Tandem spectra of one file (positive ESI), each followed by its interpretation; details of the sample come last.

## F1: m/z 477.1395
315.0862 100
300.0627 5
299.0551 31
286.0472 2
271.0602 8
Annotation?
Ion C23H25O11+, likely [M+H]+ of C23H24O11; structure open. Likely class: Flavonoids. CE 27.5.
Fragment ions: m/z 315.0862 C17H15O6+ | m/z 299.0551 C16H11O6+ | m/z 271.0602 C15H11O5+

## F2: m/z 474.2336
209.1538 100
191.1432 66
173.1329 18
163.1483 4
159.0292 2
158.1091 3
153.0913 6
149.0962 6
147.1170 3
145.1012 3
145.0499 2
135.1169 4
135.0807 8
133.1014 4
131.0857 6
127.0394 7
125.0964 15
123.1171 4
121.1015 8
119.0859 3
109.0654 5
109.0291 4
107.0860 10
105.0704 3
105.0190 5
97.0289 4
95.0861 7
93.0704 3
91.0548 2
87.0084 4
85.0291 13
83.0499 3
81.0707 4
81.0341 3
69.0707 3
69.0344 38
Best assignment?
Ion C22H36NO10+, likely [M+NH4]+ of C22H32O10; structure open. CE 27.5.
Fragment ions: m/z 209.1538 C13H21O2+ | m/z 191.1432 C13H19O+ | m/z 173.1329 C13H17+ | m/z 153.0913 C9H13O2+ | m/z 149.0962 C10H13O+ | m/z 135.1169 C10H15+ | m/z 135.0807 C9H11O+ | m/z 133.1014 C10H13+ | m/z 131.0857 C10H11+ | m/z 127.0394 C6H7O3+ | m/z 125.0964 C8H13O+ | m/z 123.1171 C9H15+ | m/z 121.1015 C9H13+ | m/z 109.0654 C7H9O+ | m/z 107.0860 C8H11+ | m/z 105.0190 C3H5O4+ | m/z 97.0289 C5H5O2+ | m/z 95.0861 C7H11+ | m/z 87.0084 C3H3O3+ | m/z 85.0291 C4H5O2+ | m/z 69.0344 C4H5O+

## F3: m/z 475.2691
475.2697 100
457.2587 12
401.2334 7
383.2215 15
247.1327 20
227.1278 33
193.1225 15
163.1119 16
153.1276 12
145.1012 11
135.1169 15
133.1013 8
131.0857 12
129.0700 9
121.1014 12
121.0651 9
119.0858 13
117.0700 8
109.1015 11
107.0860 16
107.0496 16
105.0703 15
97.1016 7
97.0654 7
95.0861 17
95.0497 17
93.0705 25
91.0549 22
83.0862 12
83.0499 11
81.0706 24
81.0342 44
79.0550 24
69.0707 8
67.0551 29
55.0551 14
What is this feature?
Ion formula C27H39O7+; adduct and structure open. CE 27.5.
Fragment ions: m/z 475.2697 precursor | m/z 457.2587 C27H37O6+ | m/z 401.2334 C24H33O5+ | m/z 383.2215 C24H31O4+ | m/z 247.1327 C15H19O3+ | m/z 227.1278 C12H19O4+ | m/z 193.1225 C12H17O2+ | m/z 163.1119 C11H15O+ | m/z 153.1276 C10H17O+ | m/z 145.1012 C11H13+ | m/z 135.1169 C10H15+ | m/z 133.1013 C10H13+ | m/z 131.0857 C10H11+ | m/z 129.0700 C10H9+ | m/z 121.1014 C9H13+ | m/z 121.0651 C8H9O+ | m/z 119.0858 C9H11+ | m/z 117.0700 C9H9+ | m/z 109.1015 C8H13+ | m/z 107.0860 C8H11+ | m/z 107.0496 C7H7O+ | m/z 105.0703 C8H9+ | m/z 97.1016 C7H13+ | m/z 97.0654 C6H9O+ | m/z 95.0861 C7H11+ | m/z 95.0497 C6H7O+ | m/z 93.0705 C7H9+ | m/z 91.0549 C7H7+ | m/z 83.0862 C6H11+ | m/z 83.0499 C5H7O+ | m/z 81.0706 C6H9+ | m/z 81.0342 C5H5O+ | m/z 79.0550 C6H7+ | m/z 69.0707 C5H9+ | m/z 67.0551 C5H7+ | m/z 55.0551 C4H7+

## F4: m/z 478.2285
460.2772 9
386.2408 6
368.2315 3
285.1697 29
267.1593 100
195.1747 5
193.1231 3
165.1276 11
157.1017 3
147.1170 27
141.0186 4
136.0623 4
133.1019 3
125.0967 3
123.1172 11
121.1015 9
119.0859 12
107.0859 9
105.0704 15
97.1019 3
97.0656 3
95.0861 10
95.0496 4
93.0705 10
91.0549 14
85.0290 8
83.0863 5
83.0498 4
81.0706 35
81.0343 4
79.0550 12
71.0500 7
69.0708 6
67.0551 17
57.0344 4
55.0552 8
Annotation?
Ion C21H36NO11+, likely [M+NH4]+ of C21H32O11; structure open. CE 27.5.
Fragment ions: m/z 285.1697 C15H25O5+ | m/z 267.1593 C15H23O4+ | m/z 195.1747 C13H23O+ | m/z 165.1276 C11H17O+ | m/z 147.1170 C11H15+ | m/z 123.1172 C9H15+ | m/z 121.1015 C9H13+ | m/z 119.0859 C9H11+ | m/z 107.0859 C8H11+ | m/z 105.0704 C8H9+ | m/z 95.0861 C7H11+ | m/z 95.0496 C6H7O+ | m/z 93.0705 C7H9+ | m/z 91.0549 C7H7+ | m/z 85.0290 C4H5O2+ | m/z 83.0863 C6H11+ | m/z 81.0706 C6H9+ | m/z 81.0343 C5H5O+ | m/z 79.0550 C6H7+ | m/z 71.0500 C4H7O+ | m/z 69.0708 C5H9+ | m/z 67.0551 C5H7+ | m/z 57.0344 C3H5O+ | m/z 55.0552 C4H7+

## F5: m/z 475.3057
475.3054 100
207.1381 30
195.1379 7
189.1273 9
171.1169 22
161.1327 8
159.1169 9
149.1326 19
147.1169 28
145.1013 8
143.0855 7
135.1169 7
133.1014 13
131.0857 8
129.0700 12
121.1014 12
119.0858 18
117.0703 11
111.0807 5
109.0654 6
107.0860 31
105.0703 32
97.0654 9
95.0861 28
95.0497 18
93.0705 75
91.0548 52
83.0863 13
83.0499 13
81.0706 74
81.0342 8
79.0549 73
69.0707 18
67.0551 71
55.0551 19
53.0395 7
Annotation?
Ion formula probably C28H43O6+. CE 27.5.
Fragment ions: m/z 475.3054 precursor | m/z 207.1381 C13H19O2+ | m/z 195.1379 C12H19O2+ | m/z 189.1273 C13H17O+ | m/z 171.1169 C13H15+ | m/z 161.1327 C12H17+ | m/z 159.1169 C12H15+ | m/z 149.1326 C11H17+ | m/z 147.1169 C11H15+ | m/z 145.1013 C11H13+ | m/z 143.0855 C11H11+ | m/z 135.1169 C10H15+ | m/z 133.1014 C10H13+ | m/z 131.0857 C10H11+ | m/z 129.0700 C10H9+ | m/z 121.1014 C9H13+ | m/z 119.0858 C9H11+ | m/z 117.0703 C9H9+ | m/z 111.0807 C7H11O+ | m/z 109.0654 C7H9O+ | m/z 107.0860 C8H11+ | m/z 105.0703 C8H9+ | m/z 97.0654 C6H9O+ | m/z 95.0861 C7H11+ | m/z 95.0497 C6H7O+ | m/z 93.0705 C7H9+ | m/z 91.0548 C7H7+ | m/z 83.0863 C6H11+ | m/z 83.0499 C5H7O+ | m/z 81.0706 C6H9+ | m/z 81.0342 C5H5O+ | m/z 79.0549 C6H7+ | m/z 69.0707 C5H9+ | m/z 67.0551 C5H7+ | m/z 55.0551 C4H7+ | m/z 53.0395 C4H5+

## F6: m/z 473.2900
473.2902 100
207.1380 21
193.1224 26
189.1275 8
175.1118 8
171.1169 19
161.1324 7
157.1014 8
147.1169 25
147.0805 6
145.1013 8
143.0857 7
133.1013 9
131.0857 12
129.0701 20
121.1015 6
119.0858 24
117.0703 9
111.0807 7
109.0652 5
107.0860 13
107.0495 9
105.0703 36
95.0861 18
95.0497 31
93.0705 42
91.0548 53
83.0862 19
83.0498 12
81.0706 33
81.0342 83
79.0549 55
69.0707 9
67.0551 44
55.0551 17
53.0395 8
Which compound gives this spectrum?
Ion formula C28H41O6+; adduct and structure open. CE 27.5.
Fragment ions: m/z 473.2902 precursor | m/z 207.1380 C13H19O2+ | m/z 193.1224 C12H17O2+ | m/z 189.1275 C13H17O+ | m/z 175.1118 C12H15O+ | m/z 171.1169 C13H15+ | m/z 161.1324 C12H17+ | m/z 157.1014 C12H13+ | m/z 147.1169 C11H15+ | m/z 147.0805 C10H11O+ | m/z 145.1013 C11H13+ | m/z 143.0857 C11H11+ | m/z 133.1013 C10H13+ | m/z 131.0857 C10H11+ | m/z 129.0701 C10H9+ | m/z 121.1015 C9H13+ | m/z 119.0858 C9H11+ | m/z 117.0703 C9H9+ | m/z 111.0807 C7H11O+ | m/z 109.0652 C7H9O+ | m/z 107.0860 C8H11+ | m/z 107.0495 C7H7O+ | m/z 105.0703 C8H9+ | m/z 95.0861 C7H11+ | m/z 95.0497 C6H7O+ | m/z 93.0705 C7H9+ | m/z 91.0548 C7H7+ | m/z 83.0862 C6H11+ | m/z 83.0498 C5H7O+ | m/z 81.0706 C6H9+ | m/z 81.0342 C5H5O+ | m/z 79.0549 C6H7+ | m/z 69.0707 C5H9+ | m/z 67.0551 C5H7+ | m/z 55.0551 C4H7+ | m/z 53.0395 C4H5+

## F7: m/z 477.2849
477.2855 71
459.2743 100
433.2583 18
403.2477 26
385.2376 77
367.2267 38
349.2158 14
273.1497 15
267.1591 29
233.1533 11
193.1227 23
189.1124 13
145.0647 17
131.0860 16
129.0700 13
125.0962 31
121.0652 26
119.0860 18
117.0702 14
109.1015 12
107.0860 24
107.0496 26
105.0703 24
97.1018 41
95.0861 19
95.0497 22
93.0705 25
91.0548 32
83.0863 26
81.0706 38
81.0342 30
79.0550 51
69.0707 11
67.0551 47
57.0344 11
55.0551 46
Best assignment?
Ion formula C27H41O7+; adduct and structure open. CE 27.5.
Fragment ions: m/z 477.2855 precursor | m/z 459.2743 C27H39O6+ | m/z 433.2583 C25H37O6+ | m/z 403.2477 C24H35O5+ | m/z 385.2376 C24H33O4+ | m/z 367.2267 C24H31O3+ | m/z 349.2158 C24H29O2+ | m/z 273.1497 C17H21O3+ | m/z 267.1591 C15H23O4+ | m/z 233.1533 C15H21O2+ | m/z 193.1227 C12H17O2+ | m/z 189.1124 C9H17O4+ | m/z 145.0647 C10H9O+ | m/z 131.0860 C10H11+ | m/z 129.0700 C10H9+ | m/z 125.0962 C8H13O+ | m/z 121.0652 C8H9O+ | m/z 119.0860 C9H11+ | m/z 117.0702 C9H9+ | m/z 109.1015 C8H13+ | m/z 107.0860 C8H11+ | m/z 107.0496 C7H7O+ | m/z 105.0703 C8H9+ | m/z 97.1018 C7H13+ | m/z 95.0861 C7H11+ | m/z 95.0497 C6H7O+ | m/z 93.0705 C7H9+ | m/z 91.0548 C7H7+ | m/z 83.0863 C6H11+ | m/z 81.0706 C6H9+ | m/z 81.0342 C5H5O+ | m/z 79.0550 C6H7+ | m/z 69.0707 C5H9+ | m/z 67.0551 C5H7+ | m/z 57.0344 C3H5O+ | m/z 55.0551 C4H7+

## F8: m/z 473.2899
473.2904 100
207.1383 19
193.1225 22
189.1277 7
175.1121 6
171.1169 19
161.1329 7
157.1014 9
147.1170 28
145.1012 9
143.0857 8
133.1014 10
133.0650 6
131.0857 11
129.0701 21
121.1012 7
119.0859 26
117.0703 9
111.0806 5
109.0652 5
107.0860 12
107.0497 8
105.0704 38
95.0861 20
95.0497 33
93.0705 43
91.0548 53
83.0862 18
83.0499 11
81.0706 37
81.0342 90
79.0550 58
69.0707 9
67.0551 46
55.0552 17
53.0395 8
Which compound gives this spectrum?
Ion formula C28H41O6+; adduct and structure open. CE 27.5.
Fragment ions: m/z 473.2904 precursor | m/z 207.1383 C13H19O2+ | m/z 193.1225 C12H17O2+ | m/z 189.1277 C13H17O+ | m/z 175.1121 C12H15O+ | m/z 171.1169 C13H15+ | m/z 161.1329 C12H17+ | m/z 157.1014 C12H13+ | m/z 147.1170 C11H15+ | m/z 145.1012 C11H13+ | m/z 143.0857 C11H11+ | m/z 133.1014 C10H13+ | m/z 133.0650 C9H9O+ | m/z 131.0857 C10H11+ | m/z 129.0701 C10H9+ | m/z 121.1012 C9H13+ | m/z 119.0859 C9H11+ | m/z 117.0703 C9H9+ | m/z 111.0806 C7H11O+ | m/z 109.0652 C7H9O+ | m/z 107.0860 C8H11+ | m/z 107.0497 C7H7O+ | m/z 105.0704 C8H9+ | m/z 95.0861 C7H11+ | m/z 95.0497 C6H7O+ | m/z 93.0705 C7H9+ | m/z 91.0548 C7H7+ | m/z 83.0862 C6H11+ | m/z 83.0499 C5H7O+ | m/z 81.0706 C6H9+ | m/z 81.0342 C5H5O+ | m/z 79.0550 C6H7+ | m/z 69.0707 C5H9+ | m/z 67.0551 C5H7+ | m/z 55.0552 C4H7+ | m/z 53.0395 C4H5+

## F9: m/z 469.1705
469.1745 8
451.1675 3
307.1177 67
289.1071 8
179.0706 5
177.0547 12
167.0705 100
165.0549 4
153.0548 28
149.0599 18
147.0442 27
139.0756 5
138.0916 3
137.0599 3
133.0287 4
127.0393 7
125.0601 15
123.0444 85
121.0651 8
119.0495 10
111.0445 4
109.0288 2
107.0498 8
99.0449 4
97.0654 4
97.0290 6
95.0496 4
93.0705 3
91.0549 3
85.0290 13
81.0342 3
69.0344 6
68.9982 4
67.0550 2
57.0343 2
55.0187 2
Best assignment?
Ion formula C22H29O11+; adduct and structure open. CE 27.5.
Fragment ions: m/z 469.1745 precursor | m/z 307.1177 C16H19O6+ | m/z 289.1071 C16H17O5+ | m/z 179.0706 C10H11O3+ | m/z 177.0547 C10H9O3+ | m/z 167.0705 C9H11O3+ | m/z 153.0548 C8H9O3+ | m/z 149.0599 C9H9O2+ | m/z 147.0442 C9H7O2+ | m/z 139.0756 C8H11O2+ | m/z 133.0287 C8H5O2+ | m/z 127.0393 C6H7O3+ | m/z 125.0601 C7H9O2+ | m/z 123.0444 C7H7O2+ | m/z 121.0651 C8H9O+ | m/z 119.0495 C8H7O+ | m/z 111.0445 C6H7O2+ | m/z 107.0498 C7H7O+ | m/z 97.0290 C5H5O2+ | m/z 85.0290 C4H5O2+ | m/z 69.0344 C4H5O+

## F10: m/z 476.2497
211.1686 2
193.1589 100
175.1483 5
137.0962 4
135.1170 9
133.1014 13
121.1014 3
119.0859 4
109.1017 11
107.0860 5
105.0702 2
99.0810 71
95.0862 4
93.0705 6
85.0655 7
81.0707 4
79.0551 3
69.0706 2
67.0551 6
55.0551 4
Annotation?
Ion C22H38NO10+, likely [M+NH4]+ of C22H34O10; structure open. CE 27.5.
Fragment ions: m/z 193.1589 C13H21O+ | m/z 175.1483 C13H19+ | m/z 135.1170 C10H15+ | m/z 133.1014 C10H13+ | m/z 109.1017 C8H13+ | m/z 107.0860 C8H11+ | m/z 99.0810 C6H11O+ | m/z 95.0862 C7H11+ | m/z 93.0705 C7H9+ | m/z 85.0655 C5H9O+ | m/z 81.0707 C6H9+ | m/z 67.0551 C5H7+ | m/z 55.0551 C4H7+

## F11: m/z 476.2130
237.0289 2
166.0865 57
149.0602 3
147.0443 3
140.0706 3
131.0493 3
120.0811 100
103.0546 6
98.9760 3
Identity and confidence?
Precursor ion composition C21H34NO11+; no structure assigned. CE 27.5.
Fragment ions: m/z 166.0865 C9H12NO2+ | m/z 103.0546 C8H7+

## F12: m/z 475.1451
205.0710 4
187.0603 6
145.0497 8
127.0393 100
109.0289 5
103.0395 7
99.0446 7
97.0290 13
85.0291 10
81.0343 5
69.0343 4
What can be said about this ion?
Ion formula C20H27O13+; adduct and structure open. CE 27.5.
Fragment ions: m/z 205.0710 C8H13O6+ | m/z 187.0603 C8H11O5+ | m/z 145.0497 C6H9O4+ | m/z 127.0393 C6H7O3+ | m/z 109.0289 C6H5O2+ | m/z 103.0395 C4H7O3+ | m/z 99.0446 C5H7O2+ | m/z 97.0290 C5H5O2+ | m/z 85.0291 C4H5O2+ | m/z 81.0343 C5H5O+

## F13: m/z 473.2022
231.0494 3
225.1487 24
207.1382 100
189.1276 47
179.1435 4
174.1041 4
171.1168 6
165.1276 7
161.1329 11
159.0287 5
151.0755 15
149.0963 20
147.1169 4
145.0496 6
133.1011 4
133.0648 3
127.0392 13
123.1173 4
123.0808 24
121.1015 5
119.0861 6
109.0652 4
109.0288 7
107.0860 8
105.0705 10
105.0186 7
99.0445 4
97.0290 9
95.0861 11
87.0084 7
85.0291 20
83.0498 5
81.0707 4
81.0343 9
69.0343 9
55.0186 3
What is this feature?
Ion formula C22H33O11+; adduct and structure open. CE 27.5.
Fragment ions: m/z 225.1487 C13H21O3+ | m/z 207.1382 C13H19O2+ | m/z 189.1276 C13H17O+ | m/z 171.1168 C13H15+ | m/z 165.1276 C11H17O+ | m/z 161.1329 C12H17+ | m/z 159.0287 C6H7O5+ | m/z 151.0755 C9H11O2+ | m/z 149.0963 C10H13O+ | m/z 147.1169 C11H15+ | m/z 145.0496 C6H9O4+ | m/z 133.1011 C10H13+ | m/z 127.0392 C6H7O3+ | m/z 123.0808 C8H11O+ | m/z 121.1015 C9H13+ | m/z 119.0861 C9H11+ | m/z 109.0288 C6H5O2+ | m/z 107.0860 C8H11+ | m/z 105.0705 C8H9+ | m/z 105.0186 C3H5O4+ | m/z 99.0445 C5H7O2+ | m/z 97.0290 C5H5O2+ | m/z 95.0861 C7H11+ | m/z 87.0084 C3H3O3+ | m/z 85.0291 C4H5O2+ | m/z 83.0498 C5H7O+ | m/z 81.0343 C5H5O+ | m/z 69.0343 C4H5O+

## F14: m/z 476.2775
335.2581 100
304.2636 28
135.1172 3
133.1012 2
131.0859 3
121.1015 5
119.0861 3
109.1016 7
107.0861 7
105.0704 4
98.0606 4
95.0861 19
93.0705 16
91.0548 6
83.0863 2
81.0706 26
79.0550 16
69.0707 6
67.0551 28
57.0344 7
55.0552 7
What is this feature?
Fragments are those of a lysophosphatidylethanolamine. Mass fits LPE 18:3, C23H42NO7P, as [M+H]+. CE 27.5.
Fragment ions: m/z 335.2581 C21H35O3+ | m/z 304.2636 C20H34NO+ | m/z 121.1015 C9H13+ | m/z 109.1016 C8H13+ | m/z 107.0861 C8H11+ | m/z 105.0704 C8H9+ | m/z 95.0861 C7H11+ | m/z 93.0705 C7H9+ | m/z 91.0548 C7H7+ | m/z 81.0706 C6H9+ | m/z 79.0550 C6H7+ | m/z 69.0707 C5H9+ | m/z 67.0551 C5H7+ | m/z 57.0344 C3H5O+ | m/z 55.0552 C4H7+

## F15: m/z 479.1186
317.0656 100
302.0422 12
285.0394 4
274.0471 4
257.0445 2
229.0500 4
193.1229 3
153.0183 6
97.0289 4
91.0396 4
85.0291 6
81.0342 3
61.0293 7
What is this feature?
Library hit: Isorhamnetin-3-O-glucoside; C22H22O12; [M+H]+; COc1cc(-c2oc3cc(O)cc(O)c3c(=O)c2OC2OC(CO)C(O)C(O)C2O)ccc1O. No standard was run, so an isomer is possible. Belongs to Phenylpropanoids and polyketides / Flavonoids. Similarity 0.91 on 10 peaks. CE 27.5.
Fragment ions: m/z 317.0656 C16H13O7+ | m/z 302.0422 C15H10O7+• | m/z 285.0394 C15H9O6+ | m/z 257.0445 C14H9O5+ | m/z 229.0500 C13H9O4+ | m/z 153.0183 C7H5O4+ | m/z 97.0289 C5H5O2+ | m/z 85.0291 C4H5O2+

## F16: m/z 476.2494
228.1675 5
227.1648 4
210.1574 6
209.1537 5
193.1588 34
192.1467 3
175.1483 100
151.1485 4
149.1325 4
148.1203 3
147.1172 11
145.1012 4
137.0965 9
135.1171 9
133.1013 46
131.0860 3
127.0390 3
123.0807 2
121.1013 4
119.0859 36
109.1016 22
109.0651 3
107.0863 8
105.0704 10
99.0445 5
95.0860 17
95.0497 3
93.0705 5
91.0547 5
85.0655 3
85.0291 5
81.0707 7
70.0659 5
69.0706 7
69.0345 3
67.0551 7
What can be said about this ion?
Ion C22H38NO10+, likely [M+NH4]+ of C22H34O10; structure open. Likely class: Prenol lipids. CE 27.5.
Fragment ions: m/z 227.1648 C13H23O3+ | m/z 209.1537 C13H21O2+ | m/z 193.1588 C13H21O+ | m/z 175.1483 C13H19+ | m/z 147.1172 C11H15+ | m/z 137.0965 C9H13O+ | m/z 135.1171 C10H15+ | m/z 133.1013 C10H13+ | m/z 119.0859 C9H11+ | m/z 109.1016 C8H13+ | m/z 107.0863 C8H11+ | m/z 105.0704 C8H9+ | m/z 99.0445 C5H7O2+ | m/z 95.0860 C7H11+ | m/z 93.0705 C7H9+ | m/z 91.0547 C7H7+ | m/z 85.0291 C4H5O2+ | m/z 81.0707 C6H9+ | m/z 69.0706 C5H9+ | m/z 67.0551 C5H7+

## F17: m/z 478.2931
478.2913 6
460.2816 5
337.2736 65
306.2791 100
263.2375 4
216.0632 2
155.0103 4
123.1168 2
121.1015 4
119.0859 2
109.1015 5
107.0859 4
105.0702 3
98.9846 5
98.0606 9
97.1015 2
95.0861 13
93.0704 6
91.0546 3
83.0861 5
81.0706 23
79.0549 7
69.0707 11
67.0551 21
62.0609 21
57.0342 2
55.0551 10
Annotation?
lysophosphatidylethanolamine; LPE 18:2; C23H44NO7P; [M+H]+. CE 27.5.
Fragment ions: m/z 478.2913 precursor | m/z 460.2816 C23H43NO6P+ | m/z 337.2736 C21H37O3+ | m/z 306.2791 C20H36NO+ | m/z 155.0103 C3H8O5P+ | m/z 109.1015 C8H13+ | m/z 107.0859 C8H11+ | m/z 98.9846 H4O4P+ | m/z 98.0606 C5H8NO+ | m/z 95.0861 C7H11+ | m/z 93.0704 C7H9+ | m/z 83.0861 C6H11+ | m/z 81.0706 C6H9+ | m/z 79.0549 C6H7+ | m/z 69.0707 C5H9+ | m/z 67.0551 C5H7+ | m/z 62.0609 C2H8NO+ | m/z 55.0551 C4H7+

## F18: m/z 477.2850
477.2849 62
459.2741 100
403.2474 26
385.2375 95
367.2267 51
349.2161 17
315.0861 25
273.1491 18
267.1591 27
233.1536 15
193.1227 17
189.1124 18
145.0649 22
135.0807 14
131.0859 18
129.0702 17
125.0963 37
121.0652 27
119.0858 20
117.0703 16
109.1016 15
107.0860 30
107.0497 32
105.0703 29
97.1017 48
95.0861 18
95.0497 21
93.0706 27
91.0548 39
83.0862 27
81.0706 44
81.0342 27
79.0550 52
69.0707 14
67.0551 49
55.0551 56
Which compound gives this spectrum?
Ion formula C27H41O7+; adduct and structure open. CE 27.5.
Fragment ions: m/z 477.2849 precursor | m/z 459.2741 C27H39O6+ | m/z 403.2474 C24H35O5+ | m/z 385.2375 C24H33O4+ | m/z 367.2267 C24H31O3+ | m/z 349.2161 C24H29O2+ | m/z 273.1491 C17H21O3+ | m/z 267.1591 C15H23O4+ | m/z 233.1536 C15H21O2+ | m/z 193.1227 C12H17O2+ | m/z 189.1124 C9H17O4+ | m/z 145.0649 C10H9O+ | m/z 135.0807 C9H11O+ | m/z 131.0859 C10H11+ | m/z 129.0702 C10H9+ | m/z 125.0963 C8H13O+ | m/z 121.0652 C8H9O+ | m/z 119.0858 C9H11+ | m/z 117.0703 C9H9+ | m/z 109.1016 C8H13+ | m/z 107.0860 C8H11+ | m/z 107.0497 C7H7O+ | m/z 105.0703 C8H9+ | m/z 97.1017 C7H13+ | m/z 95.0861 C7H11+ | m/z 95.0497 C6H7O+ | m/z 93.0706 C7H9+ | m/z 91.0548 C7H7+ | m/z 83.0862 C6H11+ | m/z 81.0706 C6H9+ | m/z 81.0342 C5H5O+ | m/z 79.0550 C6H7+ | m/z 69.0707 C5H9+ | m/z 67.0551 C5H7+ | m/z 55.0551 C4H7+

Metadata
Source given for the study: Robinia pseudoacacia
Acquired on: Q Exactive
Study: Reference metabolome of Robinia pseudoacacia, several tissues, redundant spectra removed
